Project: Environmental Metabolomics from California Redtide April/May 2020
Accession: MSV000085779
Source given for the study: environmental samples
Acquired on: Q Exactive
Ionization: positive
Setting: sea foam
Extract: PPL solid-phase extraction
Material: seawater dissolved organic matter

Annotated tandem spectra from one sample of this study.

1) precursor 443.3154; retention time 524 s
strong (>30%): 81.0704 [C6H9+] 93.0703 [C7H9+] 95.0860 [C7H11+] 105.0702 [C8H9+] 107.0858 [C8H11+] 109.0651 [C7H9O+] 109.1015 [C8H13+] 119.0857 [C9H11+] 121.1014 123.0806 125.0962 [C8H13O+] 131.0856 133.1012 145.1012 147.1168 149.0961 [C10H13O+] 157.1012 [C12H13+] 159.1167 [C12H15+]
Result: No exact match. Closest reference: cholic acid, CC(CCC(=O)O)C1CCC2C3C(O)CC4CC(O)CCC4(C)C3CC(O)C12C ([M+H-2H2O]+ 373.2737), shifted by +70.0419 (+C4H6O). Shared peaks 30, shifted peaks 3. Ion formula C28H43O4+. The scaffold is a hypothesis.

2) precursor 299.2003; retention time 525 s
strong (>30%): 93.0703 [C7H9+] 95.0859 [C7H11+] 107.0858 [C8H11+] 109.1014 [C8H13+] 129.0910 [C7H13O2+] 135.1168 [C10H15+] 137.0960 [C9H13O+]
medium (5-30%): 79.0548 [C6H7+] 81.0704 [C6H9+] 83.0860 [C6H11+] 111.0806 [C7H11O+] 119.0856 [C9H11+] 121.1013 127.1118 [C8H15O+] 133.1011 149.0959 [C10H13O+] 155.1064 [C9H15O2+] 299.1997 [C20H27O2+ (precursor)]
Result: Ion formula C20H27O2+; adduct and structure open.

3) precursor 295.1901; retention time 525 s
strong (>30%): 137.0595 [C8H9O2+] 277.1793 [C17H25O3+]
medium (5-30%): 81.0704 [C6H9+] 111.0442 [C6H7O2+] 147.1165 161.0958 [C11H13O+] 175.1115 [C12H15O+] 203.1791 [C15H23+] 231.1739 [C16H23O+] 249.1844 [C16H25O2+] 295.1898 [C17H27O4+ (precursor)]
weak (<5%): 95.0858 109.0649 [C7H9O+] 121.1012 125.0597 133.1011 135.1168 [C10H15+] 149.0959 [C10H13O+]
Result: Ion formula C17H27O4+; adduct and structure open.

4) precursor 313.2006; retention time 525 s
strong (>30%): 137.0595 [C8H9O2+] 277.1794 [C17H25O3+] 295.1901 [C17H27O4+]
medium (5-30%): 81.0704 [C6H9+] 111.0442 [C6H7O2+] 135.1167 [C10H15+] 147.1166 161.0958 [C11H13O+] 175.1115 203.1792 [C15H23+] 231.1740 [C16H23O+] 249.1845 [C16H25O2+]
weak (<5%): 95.0859 [C7H11+] 121.1012 125.0597 [C7H9O2+] 133.1011 149.0959 [C10H13O+] 213.1634 [C16H21+]
Result: Ion formula C17H29O5+; adduct and structure open.

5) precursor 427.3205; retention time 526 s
strong (>30%): 81.0705 [C6H9+] 93.0704 [C7H9+] 95.0860 [C7H11+] 105.0702 [C8H9+] 107.0859 [C8H11+] 109.1015 [C8H13+] 119.0858 [C9H11+] 121.1014 125.0962 [C8H13O+] 131.0857 133.1012 145.1012 147.1168 149.0961 [C10H13O+] 157.1012 [C12H13+] 159.1168 [C12H15+] 171.1169 [C13H15+] 173.1326 [C13H17+]
Result: Ion formula C28H43O3+; adduct and structure open.

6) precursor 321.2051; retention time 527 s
strong (>30%): 81.0704 [C6H9+] 95.0860 [C7H11+] 321.2040 [C19H29O4+ (precursor)]
medium (5-30%): 91.0547 [C7H7+] 93.0704 [C7H9+] 105.0702 [C8H9+] 107.0858 [C8H11+] 109.1015 [C8H13+] 119.0857 [C9H11+] 121.1013 131.0856 133.1012 137.0596 145.1011 147.1168 151.1117 285.1853 303.1956
Result: Tentative: 3-HYDROXY-4-(SUCCIN-2-YL)-CARYOLANE delta-LACTONE (C19H28O4, [M+H]+), CC12CCC3C(CC3(C)C)C3(C1)OC(=O)CC(C(=O)O)C3CC2, or a close isomer.

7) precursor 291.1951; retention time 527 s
strong (>30%): 79.0548 [C6H7+] 81.0704 [C6H9+] 91.0547 [C7H7+] 93.0703 [C7H9+] 95.0860 [C7H11+] 105.0702 [C8H9+] 107.0858 [C8H11+] 109.0651 [C7H9O+] 109.1015 [C8H13+] 119.0857 [C9H11+] 121.1013 123.0806 131.0856 133.1012 145.1011 147.1168 273.1860 [C18H25O2+] 291.1949 [C18H27O3+ (precursor)]
Result: Ion formula C18H27O3+; adduct and structure open.

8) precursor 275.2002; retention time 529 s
strong (>30%): 81.0705 [C6H9+] 91.0547 [C7H7+] 93.0703 [C7H9+] 95.0860 [C7H11+] 105.0702 [C8H9+] 107.0858 [C8H11+] 109.0651 [C7H9O+] 109.1015 [C8H13+] 119.0857 [C9H11+] 121.1013 131.0856 133.1012 135.1168 [C10H15+] 145.1012 147.1168 159.1168 [C12H15+] 215.1430 [C15H19O+] 275.2005 [C18H27O2+ (precursor)]
Result: Ion formula C18H27O2+; adduct and structure open.

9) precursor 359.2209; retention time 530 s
strong (>30%): 79.0548 [C6H7+] 81.0704 [C6H9+] 91.0547 [C7H7+] 93.0703 [C7H9+] 95.0859 [C7H11+] 105.0702 [C8H9+] 107.0858 [C8H11+] 109.0650 [C7H9O+] 109.1014 [C8H13+] 119.0856 [C9H11+] 125.0962 [C8H13O+] 131.0855 133.1012 145.1011 147.1167 157.1011 [C12H13+] 159.1167 [C12H15+] 359.2204 [C22H31O4+ (precursor)]
Result: Ion formula C22H31O4+; adduct and structure open.

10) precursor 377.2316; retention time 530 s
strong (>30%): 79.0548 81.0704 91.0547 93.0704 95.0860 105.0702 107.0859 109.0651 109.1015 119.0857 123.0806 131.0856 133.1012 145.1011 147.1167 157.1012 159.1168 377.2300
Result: Not annotated.

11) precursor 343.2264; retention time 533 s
strong (>30%): 81.0704 [C6H9+] 93.0704 [C7H9+] 95.0860 [C7H11+] 105.0703 [C8H9+] 107.0859 [C8H11+] 109.0652 [C7H9O+] 109.1015 [C8H13+] 119.0857 [C9H11+] 121.1014 131.0856 133.1012 145.1012 147.1168 159.1168 [C12H15+] 171.1168 [C13H15+] 173.1324 [C13H17+] 325.2160 [C22H29O2+] 343.2263 [C22H31O3+ (precursor)]
Result: Ion formula C22H31O3+; adduct and structure open.

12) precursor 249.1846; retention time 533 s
strong (>30%): 81.0705 [C6H9+] 93.0704 [C7H9+] 95.0860 [C7H11+] 105.0703 [C8H9+] 107.0859 [C8H11+] 109.0287 [C6H5O2+] 119.0858 [C9H11+] 121.1014 125.0963 [C8H13O+] 133.1013 137.0598 [C8H9O2+] 147.1168 231.1382 249.1852 [C16H25O2+ (precursor)]
medium (5-30%): 79.0548 [C6H7+] 109.1015 [C8H13+] 207.1378 [C13H19O2+] 231.1743 [C16H23O+]
Result: Ion formula C16H25O2+; adduct and structure open.

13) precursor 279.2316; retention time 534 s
strong (>30%): 81.0704 [C6H9+] 95.0860 [C7H11+] 109.1015 [C8H13+] 123.1170 [C9H15+] 137.0961 [C9H13O+] 219.1378 279.2317 [C18H31O2+ (precursor)]
medium (5-30%): 79.0548 [C6H7+] 93.0704 [C7H9+] 99.0445 105.0702 [C8H9+] 107.0859 [C8H11+] 109.0651 [C7H9O+] 119.0857 [C9H11+] 121.1014 133.1012 135.1169 [C10H15+] 145.1011
Result: [M+H]+ of C18H30O2. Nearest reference: FA 18:3; the fit is partial.

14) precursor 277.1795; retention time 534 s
strong (>30%): 137.0597 [C8H9O2+]
medium (5-30%): 81.0704 [C6H9+] 95.0860 [C7H11+] 107.0859 [C8H11+] 109.0651 [C7H9O+] 111.0443 [C6H7O2+] 121.1013 133.1012 135.1168 [C10H15+] 147.1167 161.0960 [C11H13O+] 175.1117 [C12H15O+] 203.1793 [C15H23+] 231.1742 [C16H23O+] 277.1795 [C17H25O3+ (precursor)]
weak (<5%): 93.0703 [C7H9+] 119.0857 [C9H11+] 149.0961 [C10H13O+]
Result: Ion formula C17H25O3+; adduct and structure open.

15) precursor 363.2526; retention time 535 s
strong (>30%): 79.0549 [C6H7+] 81.0705 [C6H9+] 91.0548 [C7H7+] 93.0704 [C7H9+] 95.0860 [C7H11+] 99.0809 [C6H11O+] 105.0703 [C8H9+] 107.0859 [C8H11+] 119.0858 [C9H11+] 121.1014 123.0806 131.0856 133.1013 145.1012 147.1168 149.0961 [C10H13O+] 159.1169 [C12H15+] 185.1326 [C14H17+]
Result: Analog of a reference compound (CC1=CC(=O)C(=O)C(C)CC(CO)C(C)CC2C=C(C)C2CC1); mass difference +44.0262, +C2H4O. (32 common, 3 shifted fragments) So [M+H]+ of C22H34O4. Treat the relationship as a lead only.

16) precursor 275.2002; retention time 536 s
strong (>30%): 81.0705 [C6H9+] 93.0703 [C7H9+] 95.0860 [C7H11+] 105.0702 [C8H9+] 107.0858 [C8H11+] 109.0651 [C7H9O+] 109.1015 [C8H13+] 119.0857 [C9H11+] 121.1014 131.0856 133.1012 145.1012 147.1168 157.1012 [C12H13+] 159.1168 [C12H15+] 199.1480 [C15H19+] 257.1900 [C18H25O+] 275.2006 [C18H27O2+ (precursor)]
Result: Ion formula C18H27O2+; adduct and structure open. Class: Fatty Acyls.

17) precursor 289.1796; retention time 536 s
strong (>30%): 149.0597 [C9H9O2+] 271.1691 [C18H23O2+] 289.1797 [C18H25O3+ (precursor)]
medium (5-30%): 79.0548 [C6H7+] 81.0704 [C6H9+] 91.0547 [C7H7+] 93.0704 [C7H9+] 95.0860 [C7H11+] 105.0702 [C8H9+] 107.0858 [C8H11+] 109.0651 [C7H9O+] 119.0857 [C9H11+] 121.1014 131.0856 133.1012 145.1011 149.0960 [C10H13O+] 191.1066
Result: Level 3: related to the [M+H-H2O]+ ion of FA 18:4+1O, CCC=CCC1C(=O)C=CC1CCCCCCCC(=O)O, with +O -H2 (+13.9793 Da). 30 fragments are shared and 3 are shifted. Ion formula C18H25O3+. The scaffold is a hypothesis.

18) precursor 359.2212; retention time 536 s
strong (>30%): 79.0548 [C6H7+] 81.0704 [C6H9+] 91.0547 [C7H7+] 93.0704 [C7H9+] 95.0860 [C7H11+] 105.0702 [C8H9+] 107.0859 [C8H11+] 109.0651 [C7H9O+] 119.0857 [C9H11+] 121.1014 131.0856 133.1013 145.1011 147.1168 157.1011 [C12H13+] 159.1168 [C12H15+] 171.1168 [C13H15+] 359.2204 [C22H31O4+ (precursor)]
Result: Ion formula C22H31O4+; adduct and structure open.

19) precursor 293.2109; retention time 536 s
strong (>30%): 79.0549 [C6H7+] 81.0705 [C6H9+] 93.0704 [C7H9+] 95.0860 [C7H11+] 105.0703 [C8H9+] 107.0859 [C8H11+] 109.0652 [C7H9O+] 109.1015 [C8H13+] 119.0857 [C9H11+] 121.1014 123.0807 131.0857 133.1012 145.1012 147.1169 159.1169 [C12H15+] 275.2004 [C18H27O2+] 293.2107 [C18H29O3+ (precursor)]
Result: Ion formula C18H29O3+; adduct and structure open. Class: Fatty Acyls.

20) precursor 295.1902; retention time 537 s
strong (>30%): 137.0596 [C8H9O2+] 277.1796 [C17H25O3+]
medium (5-30%): 81.0704 [C6H9+] 95.0859 [C7H11+] 107.0858 [C8H11+] 109.0650 [C7H9O+] 111.0443 [C6H7O2+] 121.1013 133.1012 135.1168 [C10H15+] 147.1167 149.0960 [C10H13O+] 161.0959 [C11H13O+] 175.1116 [C12H15O+] 203.1793 [C15H23+] 231.1741 [C16H23O+] 249.1846 [C16H25O2+] 295.1901 [C17H27O4+ (precursor)]
Result: C17H27O4+; most likely C17H26O4 as [M+H]+. No structure assigned.

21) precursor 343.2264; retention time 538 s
strong (>30%): 81.0705 [C6H9+] 91.0547 [C7H7+] 93.0704 [C7H9+] 95.0860 [C7H11+] 105.0702 [C8H9+] 107.0859 [C8H11+] 109.1015 [C8H13+] 119.0857 [C9H11+] 121.1014 131.0856 133.1012 145.1012 147.1168 157.1012 [C12H13+] 159.1168 [C12H15+] 173.1324 [C13H17+] 325.2164 [C22H29O2+] 343.2268 [C22H31O3+ (precursor)]
Result: Ion formula C22H31O3+; adduct and structure open.

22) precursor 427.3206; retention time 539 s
strong (>30%): 81.0705 [C6H9+] 93.0704 [C7H9+] 95.0860 [C7H11+] 105.0702 [C8H9+] 107.0859 [C8H11+] 109.1015 [C8H13+] 119.0858 [C9H11+] 121.1014 125.0962 [C8H13O+] 131.0856 133.1013 145.1012 147.1168 149.0961 [C10H13O+] 157.1012 [C12H13+] 159.1168 [C12H15+] 171.1168 [C13H15+] 173.1325 [C13H17+]
Result: Ion formula C28H43O3+; adduct and structure open.

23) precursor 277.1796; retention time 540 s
strong (>30%): 137.0597 [C8H9O2+]
medium (5-30%): 81.0704 [C6H9+] 95.0859 [C7H11+] 107.0858 [C8H11+] 109.0650 [C7H9O+] 111.0443 [C6H7O2+] 121.1013 135.1168 [C10H15+] 147.1167 161.0959 [C11H13O+] 175.1116 [C12H15O+] 203.1792 [C15H23+] 231.1742 [C16H23O+] 277.1789 [C17H25O3+ (precursor)]
weak (<5%): 93.0703 [C7H9+] 111.1171 [C8H15+] 133.1012 149.0960 [C10H13O+]
Result: Ion formula C17H25O3+; adduct and structure open.

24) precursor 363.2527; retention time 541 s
strong (>30%): 81.0704 [C6H9+] 93.0703 [C7H9+] 95.0859 [C7H11+] 99.0808 [C6H11O+] 105.0702 [C8H9+] 107.0858 [C8H11+] 119.0857 [C9H11+] 121.1013 123.0806 127.0754 131.0856 133.1012 145.1011 147.1168 149.0960 [C10H13O+] 185.1324 [C14H17+] 345.2419
medium (5-30%): 159.1168 [C12H15+]
Result: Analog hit: a known compound | CC1=CC(=O)C(=O)C(C)CC(CO)C(C)CC2C=C(C)C2CC1 | [M+H]+ | delta +44.0262 | +C2H4O. 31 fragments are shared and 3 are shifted. Formula C22H34O4, [M+H]+. The scaffold is a hypothesis.

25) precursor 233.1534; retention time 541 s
strong (>30%): 215.1429 [C15H19O+] 233.1534 [C15H21O2+ (precursor)]
medium (5-30%): 95.0496 [C6H7O+] 107.0858 [C8H11+] 131.0855 145.1011 149.0960 [C10H13O+] 173.0961 [C12H13O+] 173.1324 [C13H17+] 189.1273 [C13H17O+]
weak (<5%): 81.0704 [C6H9+] 105.0702 [C8H9+] 109.0651 [C7H9O+] 119.0857 [C9H11+] 135.0804 [C9H11O+] 187.1481 [C14H19+] 191.1430 [C13H19O+] 200.1194 [C14H16O+•]
Result: Ion formula C15H21O2+; adduct and structure open.

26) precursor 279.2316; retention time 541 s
strong (>30%): 81.0705 [C6H9+] 95.0860 [C7H11+] 109.1015 [C8H13+] 279.2321 [C18H31O2+ (precursor)]
medium (5-30%): 79.0548 [C6H7+] 93.0704 [C7H9+] 105.0702 [C8H9+] 107.0858 [C8H11+] 109.0651 [C7H9O+] 119.0857 [C9H11+] 121.1014 123.1170 [C9H15+] 131.0856 133.1012 135.1169 [C10H15+] 137.0961 [C9H13O+] 145.1012 159.1168
Result: Ion formula C18H31O2+; adduct and structure open.

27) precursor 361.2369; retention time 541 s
strong (>30%): 79.0548 [C6H7+] 81.0704 [C6H9+] 91.0547 [C7H7+] 93.0703 [C7H9+] 95.0860 [C7H11+] 99.0808 [C6H11O+] 105.0702 [C8H9+] 107.0858 [C8H11+] 109.0651 [C7H9O+] 119.0857 [C9H11+] 121.1013 123.0806 131.0856 133.1012 145.1011 147.1168 159.1168 [C12H15+] 361.2361 [C22H33O4+ (precursor)]
Result: Ion formula C22H33O4+; adduct and structure open.

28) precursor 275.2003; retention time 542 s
strong (>30%): 81.0705 [C6H9+] 93.0703 [C7H9+] 95.0860 [C7H11+] 105.0702 [C8H9+] 107.0858 [C8H11+] 109.1014 [C8H13+] 119.0857 [C9H11+] 121.1014 125.0962 [C8H13O+] 131.0856 133.1012 145.1012 147.1168 157.1012 [C12H13+] 159.1168 [C12H15+] 215.1431 [C15H19O+] 257.1899 [C18H25O+] 275.2006 [C18H27O2+ (precursor)]
Result: Ion formula C18H27O2+; adduct and structure open. Class: Fatty Acyls.

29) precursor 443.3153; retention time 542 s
strong (>30%): 81.0705 [C6H9+] 93.0704 [C7H9+] 95.0860 [C7H11+] 105.0702 [C8H9+] 107.0858 [C8H11+] 109.0651 [C7H9O+] 109.1015 [C8H13+] 119.0857 [C9H11+] 121.1014 123.0806 125.0962 [C8H13O+] 131.0857 133.1012 145.1012 147.1168 149.0960 [C10H13O+] 157.1011 [C12H13+] 159.1168 [C12H15+]
Result: C28H43O4+; most likely C28H42O4 as [M+H]+. No structure assigned.
